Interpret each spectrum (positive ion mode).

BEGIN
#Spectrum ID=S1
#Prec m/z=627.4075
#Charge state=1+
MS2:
173.1351,4.9
255.1735,7.3
300.2850,5.8
325.1968,100.0
326.2025,31.5
327.2004,5.5
329.2125,4.0 C21H29O3+
333.2464,6.3
449.3460,4.4 C24H49O7+
624.4288,8.6
625.3900,7.5
625.4261,9.0
END
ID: Ion C32H60NaO10+, likely [2M+Na]+ of C16H30O5; structure open. Class: Fatty Acyls. This ion alone may not settle the call. Retention time: 6.8 min.

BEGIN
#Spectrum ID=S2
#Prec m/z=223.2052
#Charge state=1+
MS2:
95.0820,2.1
97.1023,1.2 C7H13+
109.1011,1.7 C8H13+
111.1182,2.3
113.0931,1.3
121.1003,3.6 C9H13+
123.1156,4.0 C9H15+
125.0970,1.3 C8H13O+ loss of C7H14
135.1165,5.0 C10H15+ loss of C5H12O
149.1323,5.7 C11H17+ loss of C4H10O
153.1304,1.2
163.1517,1.8
164.1511,1.1
177.1599,1.1
205.1945,22.9 C15H25+ loss of H2O
206.1998,7.5
207.1719,1.1
223.2049,100.0 C15H27O+ precursor
END
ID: The ion is C15H27O+. Possibly formed in the source. Retention time: 6.9 min.

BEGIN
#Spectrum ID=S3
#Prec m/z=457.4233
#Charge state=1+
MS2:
95.0846,10.0 C7H11+
109.1005,6.5 C8H13+
211.2051,100.0 C14H27O+
212.2086,16.7
229.2154,51.0 C14H29O2+
230.2197,9.8
247.2264,12.9 C14H31O3+
455.3135,9.0
END
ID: The ion is C28H57O4+. Retention time: 7.0 min.

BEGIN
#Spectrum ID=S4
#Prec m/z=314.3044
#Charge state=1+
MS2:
90.0555,11.2 C3H8NO2+
95.0852,7.5 C7H11+
97.1014,2.6 C7H13+
121.0979,2.0
132.1009,21.3 C6H14NO2+
149.0588,13.2
149.1293,2.4
161.1396,4.4
163.1472,3.1 C12H19+
177.1647,2.7
231.2119,2.6
245.2256,3.2
249.2247,2.2
254.2116,9.8
272.2238,17.2
296.2972,2.8
297.2787,6.4 C19H37O2+ loss of NH3
314.3042,100.0 C19H40NO2+ precursor
END
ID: The ion is C19H40NO2+. Retention time: 7.0 min.

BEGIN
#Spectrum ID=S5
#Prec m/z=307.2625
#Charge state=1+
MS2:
95.0853,18.0 C7H11+
109.1007,13.1 C8H13+
121.0999,4.2 C9H13+
123.1173,10.2 C9H15+
135.1184,3.2
137.1331,8.8 C10H17+
151.1493,3.1 C11H19+
163.1476,3.0 C12H19+
177.1260,3.4 C12H17O+
179.1436,3.5 C12H19O+
205.1570,3.1 C14H21O+
243.2092,13.8 C18H27+ loss of C2H8O2
244.2153,3.6
251.1983,3.1 C16H27O2+ loss of C4H8
261.2214,24.4 C18H29O+ loss of C2H6O
262.2230,3.1
277.2165,13.5
307.2624,100.0 C20H35O2+ precursor
END
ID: C20H34O2, [M+H]+: FA 18:3 ethyl ester or an isomer (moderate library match). The chain is known only by its carbons and double bonds. Belongs to fatty acid ester. Retention time: 7.1 min.

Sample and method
Organism or sample type: Homo sapiens
Acquired on: maXis
Preparation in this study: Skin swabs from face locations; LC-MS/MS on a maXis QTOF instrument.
Material: facial skin swab
Treatment: Colgate facial cleanser
Time: day 1, 8 hours after first use
Title: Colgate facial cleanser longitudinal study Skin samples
